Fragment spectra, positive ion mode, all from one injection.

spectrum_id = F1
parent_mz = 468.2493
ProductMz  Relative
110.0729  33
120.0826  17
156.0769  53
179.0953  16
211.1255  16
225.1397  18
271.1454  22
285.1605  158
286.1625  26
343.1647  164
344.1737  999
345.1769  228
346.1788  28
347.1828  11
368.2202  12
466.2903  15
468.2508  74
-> Not annotated. Elutes at 238 s.

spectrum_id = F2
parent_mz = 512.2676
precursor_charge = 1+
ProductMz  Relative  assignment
126.0223  159  C2H8NO3S+
199.1485  79  C15H19+
208.0643  55  C7H14NO4S+
209.1329  999  C16H17+
210.1364  176
223.1495  43  C17H19+
227.1439  133  C16H19O+
255.0646  78
275.1807  40  C21H23+
293.1909  52
315.2107  77  C24H27+
333.2217  388  C24H29O+
334.2253  94
351.2317  234  C24H31O2+
352.2356  66
458.2368  70  C26H36NO4S+ loss of 3 H2O
476.2455  173
477.2489  49
-> Ion C26H42NO7S+, likely [M+H]+ of C26H41NO7S; structure open. Class: Steroids and steroid derivatives. Estimated probability 0.77. Elutes at 241 s.
Possible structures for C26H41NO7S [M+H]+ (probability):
- 0.11 CC(CCC(=O)NCCS(=O)(=O)O)C1CCC2C3C(O)CC4=CC(=O)CCC4(C)C3CC(O)C12C (in silico)
- 0.89 something else

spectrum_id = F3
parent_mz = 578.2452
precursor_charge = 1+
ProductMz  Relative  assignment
126.0222  152  C2H8NO3S+
201.1633  84
213.1642  114  C16H21+
215.1805  154  C16H23+
227.1419  73
229.1615  73
309.2576  999  C23H33+
310.2618  246
319.2406  223
337.2531  384  C24H33O+
338.2561  133
355.2635  929  C24H35O2+
356.2663  197
462.2677  260
463.2705  73
480.2790  908  C26H42NO5S+ loss of H2O4S
481.2816  317
498.2918  186  C26H44NO6S+ loss of SO3
-> Ion C26H44NO9S2+, likely [M+H]+ of C26H43NO9S2; structure open. Class: Steroids and steroid derivatives. Estimated probability 0.91. Elutes at 252 s.
Possible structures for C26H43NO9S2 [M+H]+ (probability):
- 0.15 CC(CCC(=O)NCCS(=O)(=O)O)C1CCC2C3CCC4CC(OS(=O)(=O)O)CCC4(C)C3CC(=O)C12C (in silico)
- 0.85 something else

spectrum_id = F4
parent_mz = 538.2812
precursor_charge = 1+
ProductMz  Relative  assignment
86.0972  73  C5H12N+
109.1004  94
148.0035  999
180.1023  632  C10H14NO2+
181.1050  78
236.0892  74  C10H15NNaO4+
337.2515  163  C22H34NaO+
376.1769  70  C15H31NNaO6S+
395.2549  139
413.2675  72  C24H38NaO4+
484.2532  436
485.2550  216
502.2633  187
503.2623  101
518.2289  131
520.2707  166  C26H43NNaO6S+ loss of H2O
521.2686  86
536.2333  183
-> Taurocholic acid, CC(CCC(=O)NCCS(=O)(=O)O)C1CCC2C3C(O)CC4CC(O)CCC4(C)C3CC(O)C12C or a close isomer (C26H45NO7S, [M+Na]+). Class: Steroids and steroid derivatives. Estimated probability 0.93. Elutes at 254 s.
Possible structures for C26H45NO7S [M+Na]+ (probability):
- 0.20 Taurocholic acid, CC(CCC(=O)NCCS(=O)(=O)O)C1CCC2C3C(O)CC4CC(O)CCC4(C)C3CC(O)C12C
- 0.10 CC(CCC(=O)NCCS(=O)(=O)O)C1CCC2C3C(O)CC4CC(O)CCC4(C)C3(O)CCC12C
- 0.06 CC(CCC(=O)NCCS(=O)(=O)O)C1CCC2C3C(O)CC4CC(O)CCC4(C)C3C(O)CC12C
- 0.06 CC(CCC(=O)NCCS(=O)(=O)O)C1CCC2C3CC(O)C4CC(O)CCC4(C)C3CC(O)C12C
- 0.58 something else

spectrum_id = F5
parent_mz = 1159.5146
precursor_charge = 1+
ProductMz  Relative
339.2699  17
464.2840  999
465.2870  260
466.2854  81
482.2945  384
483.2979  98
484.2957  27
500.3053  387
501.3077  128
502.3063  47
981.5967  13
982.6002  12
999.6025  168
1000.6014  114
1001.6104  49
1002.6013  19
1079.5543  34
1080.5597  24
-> Level 4: . Elutes at 269 s.

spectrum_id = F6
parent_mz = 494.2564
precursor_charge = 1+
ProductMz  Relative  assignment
126.0224  410  C2H8NO3S+
155.0861  114  C12H11+
173.0967  110  C12H13O+
183.1163  93  C14H15+
197.1329  102  C15H17+
199.1488  106  C15H19+
208.0646  93  C7H14NO4S+
209.1334  999  C16H17+
210.1367  158
227.1443  153  C16H19O+
293.1893  107
315.2114  99  C24H27+
333.2213  429  C24H29O+
334.2243  127
351.2326  305  C24H31O2+
352.2351  82
458.2380  86  C26H36NO4S+ loss of 2 H2O
476.2466  286  C26H38NO5S+ loss of H2O
-> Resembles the [M+H]+ spectrum of a known compound (CC(CCC(=O)NCCS(=O)(=O)O)C1CCC2C3C=CC4CC(=O)CCC4(C)C3CC(O)C12C, m/z 496.2727); the precursor differs by -H2. Formula C26H39NO6S, [M+H]+. The scaffold is a hypothesis. Elutes at 272 s.

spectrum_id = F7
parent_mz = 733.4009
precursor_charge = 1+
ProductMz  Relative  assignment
91.0392  16
145.0500  25
163.0609  56  C6H11O5+
213.1635  14
245.1534  29
247.1692  11
259.1705  11
319.2440  20
337.2533  51  C24H33O+
338.2567  16
355.2640  999  C24H35O2+
356.2678  264
357.2705  33
373.2744  409  C24H37O3+
374.2779  113
375.2821  21
391.2842  17
-> Composition C36H61O15+; not identified further. Class: Steroids and steroid derivatives. Estimated probability 0.99. Elutes at 287 s.

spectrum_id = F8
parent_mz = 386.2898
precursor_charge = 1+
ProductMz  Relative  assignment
81.0702  139  C6H9+
85.0287  999  C4H5O2+
105.0710  163  C8H9+
119.0858  210  C9H11+
133.1015  290  C10H13+
144.1021  172  C7H14NO2+
145.1010  297  C11H13+
157.0509  251  C7H9O4+
159.1162  177
188.1069  229  C12H14NO+
202.1241  379  C13H16NO+
211.1489  153  C16H19+
216.1382  308
227.1439  142
335.2389  175
353.2477  584
371.2576  254
386.2902  919  precursor
-> Lipid: CAR 14:1;O (C21H39NO5, [M+H]+). Elutes at 289 s.

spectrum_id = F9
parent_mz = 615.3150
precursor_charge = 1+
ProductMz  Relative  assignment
146.0579  45  C7H9NNaO+
180.1024  50  C10H14NO2+
190.0845  36
202.0843  559  C10H13NNaO2+
203.0884  66
281.1627  54
311.1375  183  C16H20N2NaO3+
312.1374  33
313.1526  999
314.1577  165
323.1370  95
325.1529  444
326.1538  71
366.1507  30
367.1624  33
490.2317  101  C26H33N3NaO5+
613.2979  135
615.3154  264  precursor
-> Ion C33H44N4NaO6+, likely [M+Na]+ of C33H44N4O6; structure open. Class: Tetrapyrroles and derivatives. Estimated probability 0.94. Elutes at 329 s.
Possible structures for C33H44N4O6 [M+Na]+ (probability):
- 0.27 CCC1=C(C)C(Cc2[nH]c(Cc3[nH]c(CC4NC(=O)C(CC)=C4C)c(C)c3CCC(=O)O)c(CCC(=O)O)c2C)NC1=O
- 0.26 Urobilinogen, CCC1=C(C)C(Cc2[nH]c(Cc3[nH]c(CC4NC(=O)C(C)=C4CC)c(C)c3CCC(=O)O)c(CCC(=O)O)c2C)NC1=O
- 0.47 something else

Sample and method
Sample origin: Acinonyx jubatus
Mass spectrometer: maXis
Method: C18 UHPLC, maXis Q-TOF, positive mode
Extract: 50% methanol
Treatment: beef-only diet
Material: feces
Project: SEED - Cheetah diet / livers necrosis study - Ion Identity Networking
Keywords: cheetah, liver, diet, food, fecal
